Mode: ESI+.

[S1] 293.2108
55.055 5 C4H7+
67.055 7 C5H7+
81.070 5 C6H9+
83.086 4 C6H11+
93.070 4 C7H9+
95.049 7 C6H7O+
97.102 5 C7H13+
105.070 4 C8H9+
107.049 5 C7H7O+
107.086 13 C8H11+
109.101 6 C8H13+
119.086 8 C9H11+
121.101 7
125.096 7 C8H13O+
133.101 8 C10H13+
137.096 4 C9H13O+
147.116 9 C11H15+
149.096 20 C10H13O+
159.117 5 C12H15+
163.112 6 C11H15O+
189.112 10
191.143 5 C13H19O+
223.133 12 C13H19O3+ (C5H10 lost)
229.194 4
257.190 9 C18H25O+ (2 H2O lost)
275.200 100 C18H27O2+ (H2O lost)
293.211 56 C18H29O3+ (precursor)
Annotation: Ion C18H29O3+, likely [M+H]+ of C18H28O3; structure open. (p = 0.84). Eluted at 12.4 min.

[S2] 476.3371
89.060 4
109.101 4 C8H13+
267.174 8
269.190 6 C19H25O+
295.205 7
313.217 9 C21H29O2+
387.267 9
397.275 6 C26H37O3+ (C2H9NO2 lost)
405.278 28 C28H37O2+ (H9NO3 lost)
423.289 50 C28H39O3+ (2 H2O + NH3 lost)
441.299 29 C28H41O4+ (H2O + NH3 lost)
459.310 100 C28H43O5+ (NH3 lost)
476.333 8 C28H46NO5+ (precursor)
Annotation: Ion formula C28H46NO5+; adduct and structure open. Likely class: Steroids and steroid derivatives. (p = 1.00). Eluted at 12.5 min.

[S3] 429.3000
67.938 13
83.086 6 C6H11+
95.086 4 C7H11+
109.102 6 C8H13+
111.080 11 C7H11O+
115.076 5 C6H11O2+
121.101 4
123.117 4 C9H15+
127.112 6 C8H15O+
135.117 5 C10H15+
137.096 6 C9H13O+
141.127 31 C9H17O+
145.101 5 C11H13+
157.101 7 C12H13+
239.179 5 C18H23+
249.163 4
251.179 13 C19H23+
253.195 12 C19H25+
267.174 29 C19H23O+
268.178 16
269.189 100 C19H25O+
281.227 5 C21H29+
285.184 12 C19H25O2+
287.200 8 C19H27O2+
375.268 6 C27H35O+ (3 H2O lost)
393.001 6
393.276 14
411.284 17
Annotation: Ion formula C27H41O4+; adduct and structure open. (p = 1.00). Eluted at 12.4 min.

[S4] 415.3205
67.961 13
95.086 14 C7H11+
109.101 19 C8H13+
115.076 10 C6H11O2+
121.101 10
123.117 10 C9H15+
127.112 99 C8H15O+
131.086 7 C10H11+
133.101 8 C10H13+
145.101 7 C11H13+
157.101 45 C12H13+
159.117 8 C12H15+
163.149 6 C12H19+
171.117 7 C13H15+
183.117 13 C14H15+
197.133 12 C15H17+
209.132 9 C16H17+
211.148 30 C16H19+
229.159 7 C16H21O+
251.178 6
253.195 12 C19H25+
255.210 6 C19H27+
271.206 8 C19H27O+
291.210 7
361.289 12 C27H37+ (3 H2O lost)
379.299 100 C27H39O+ (2 H2O lost)
397.310 89 C27H41O2+ (H2O lost)
415.322 43 C27H43O3+ (precursor)
Annotation: Ion formula C27H43O3+; adduct and structure open. (p = 1.00). Eluted at 12.3 min.

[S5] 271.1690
81.070 2 C6H9+
83.086 2 C6H11+
107.086 2 C8H11+
121.101 3
135.080 5 C9H11O+
147.081 2 C10H11O+
157.101 2 C12H13+
159.080 48 C11H11O+
173.096 4 C12H13O+ (C6H10O lost)
185.096 6 C13H13O+ (C5H10O lost)
197.096 2 C14H13O+ (C4H10O lost)
211.111 3
215.141 3
253.158 11 C18H21O+ (H2O lost)
253.192 3
271.169 100 C18H23O2+ (precursor)
Annotation: Ion formula C18H23O2+; adduct and structure open. (p = 1.00). Eluted at 12.3 min.

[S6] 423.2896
67.935 11
123.080 11 C8H11O+
125.096 8 C8H13O+
133.101 14 C10H13+
135.080 8 C9H11O+
137.096 11 C9H13O+
157.101 8 C12H13+
159.117 8 C12H15+
175.111 29 C12H15O+
211.147 14 C16H19+
213.127 10 C15H17O+
215.143 9 C15H19O+
227.142 11 C16H19O+
229.158 8 C16H21O+
265.158 22 C19H21O+
267.175 11 C19H23O+
269.189 28 C19H25O+
281.189 19 C20H25O+
283.169 9 C19H23O2+
295.206 10 C21H27O+
335.236 18 C24H31O+ (C4H8O2 lost)
347.237 25 C25H31O+ (C3H8O2 lost)
363.269 8 C26H35O+ (C2H4O2 lost)
365.247 18 C25H33O2+ (C3H6O lost)
387.270 20
393.278 31 C27H37O2+ (CH2O lost)
405.280 48 C28H37O2+ (H2O lost)
423.289 100 C28H39O3+ (precursor)
Annotation: Ion formula C28H39O3+; adduct and structure open. (p = 0.90). Eluted at 12.4 min.

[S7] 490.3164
83.086 9 C6H11+
107.086 10 C8H11+
109.101 15 C8H13+
125.096 12 C8H13O+
127.112 40 C8H15O+
153.091 15 C9H13O2+
171.080 15 C12H11O+
171.102 8 C9H15O3+
197.096 6 C14H13O+
225.128 10 C16H17O+
265.159 12 C19H21O+
267.174 40 C19H23O+
283.170 11 C19H23O2+
285.184 9 C19H25O2+
301.179 27 C19H25O3+
303.194 12
367.264 8 C25H35O2+
383.236 7
393.281 23
401.248 28 C28H33O2+ (H11NO4 lost)
409.274 9 C27H37O3+ (CH7NO3 lost)
411.252 7 C26H35O4+ (C2H9NO2 lost)
419.258 40 C28H35O3+ (H9NO3 lost)
427.286 8
437.268 100 C28H37O4+ (2 H2O + NH3 lost)
455.280 14 C28H39O5+ (H2O + NH3 lost)
473.289 55 C28H41O6+ (NH3 lost)
490.316 96 C28H44NO6+ (precursor)
Annotation: Ion C28H44NO6+, likely [M+NH4]+ of C28H40O6; structure open. (p = 0.99). Eluted at 12.6 min.

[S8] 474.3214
403.262 10 C28H35O2+ (H9NO3 lost)
421.274 11 C28H37O3+ (2 H2O + NH3 lost)
439.284 31 C28H39O4+ (H2O + NH3 lost)
457.294 100 C28H41O5+ (NH3 lost)
Annotation: Ion formula C28H44NO5+; adduct and structure open. (p = 0.99). Eluted at 12.4 min.

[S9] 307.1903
57.034 14 C3H5O+
81.070 7 C6H9+
83.050 25 C5H7O+
93.070 6 C7H9+
95.086 5 C7H11+
107.049 6 C7H7O+
107.086 5 C8H11+
111.044 99 C6H7O2+
119.086 7 C9H11+
133.101 5 C10H13+
135.081 4 C9H11O+
147.080 9 C10H11O+
159.080 8 C11H11O+
159.117 6 C12H15+
161.096 5 C11H13O+
163.112 7 C11H15O+
171.117 4 C13H15+
177.127 17 C12H17O+
187.148 5 C14H19+
205.159 12 C14H21O+
215.143 6 C15H19O+ (C3H8O3 lost)
233.153 16 C15H21O2+ (C3H6O2 lost)
243.174 5 C17H23O+ (CH2O2 + H2O lost)
253.158 7 C18H21O+ (3 H2O lost)
261.184 30 C17H25O2+ (CH2O2 lost)
271.169 16 C18H23O2+ (2 H2O lost)
289.179 100 C18H25O3+ (H2O lost)
307.189 32 C18H27O4+ (precursor)
Annotation: Ion formula C18H27O4+; adduct and structure open. (p = 0.99). Eluted at 12.6 min.

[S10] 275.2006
71.050 6 C4H7O+
85.065 6 C5H9O+
93.070 6 C7H9+
95.086 9 C7H11+
107.086 7 C8H11+
109.065 9 C7H9O+
109.101 9 C8H13+
119.086 16 C9H11+
121.101 20
123.117 6 C9H15+
133.101 17 C10H13+
135.080 20 C9H11O+
137.096 7 C9H13O+
145.101 12 C11H13+
147.117 10 C11H15+
157.101 11 C12H13+
159.117 15 C12H15+
173.132 41 C13H17+
175.112 6 C12H15O+
183.117 8
187.148 8 C14H19+ (C4H8O2 lost)
191.143 8 C13H19O+ (C5H8O lost)
199.148 15 C15H19+ (C3H8O2 lost)
201.127 10 C14H17O+ (C4H10O lost)
213.163 7 C16H21+ (C2H6O2 lost)
239.179 10 C18H23+ (2 H2O lost)
257.189 36 C18H25O+ (H2O lost)
275.200 100 C18H27O2+ (precursor)
Annotation: Ion formula C18H27O2+; adduct and structure open. Likely class: Prenol lipids. (p = 1.00). Eluted at 12.6 min.

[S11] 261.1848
55.055 2 C4H7+
69.070 2 C5H9+
81.070 5 C6H9+
85.065 2 C5H9O+
93.070 2 C7H9+
95.086 4 C7H11+
99.044 4 C5H7O2+
101.060 5 C5H9O2+
105.070 10 C8H9+
107.086 5 C8H11+
109.101 3 C8H13+
119.086 14 C9H11+
121.101 11
133.101 4 C10H13+
145.101 6 C11H13+
147.117 26 C11H15+
159.117 4 C12H15+
161.132 8 C12H17+
169.101 3
183.117 2 C14H15+ (C3H10O2 lost)
191.106 2 C12H15O2+ (C5H10 lost)
199.148 2 C15H19+ (C2H6O2 lost)
201.127 3 C14H17O+ (C3H8O lost)
201.164 6 C15H21+ (C2H4O2 lost)
205.122 3 C13H17O2+ (C4H8 lost)
225.163 8 C17H21+ (2 H2O lost)
243.174 10 C17H23O+ (H2O lost)
261.185 100 C17H25O2+ (precursor)
Annotation: Ion formula C17H25O2+; adduct and structure open. (p = 1.00). Eluted at 12.5 min.

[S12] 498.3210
109.101 6 C8H13+
137.096 5 C9H13O+
263.142 5 C19H19O+
265.159 4 C19H21O+
301.179 5 C19H25O3+
403.262 12 C28H35O2+ (C2H9NO3 lost)
421.274 18 C28H37O3+ (C2H7NO2 lost)
439.284 49 C28H39O4+ (C2H5NO lost)
457.294 100 C28H41O5+ (C2H3N lost)
Annotation: Tentative composition C30H44NO5+. (p = 0.68). Eluted at 12.5 min.

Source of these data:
Source: Solanum capsicoides
MS platform: Q Exactive Plus
Preparation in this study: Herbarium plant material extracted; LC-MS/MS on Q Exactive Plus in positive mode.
Method: positive mode, Q Exactive Plus
Material: herbarium plant specimen
Data set: RFA Herbarium Solanum samples 2018
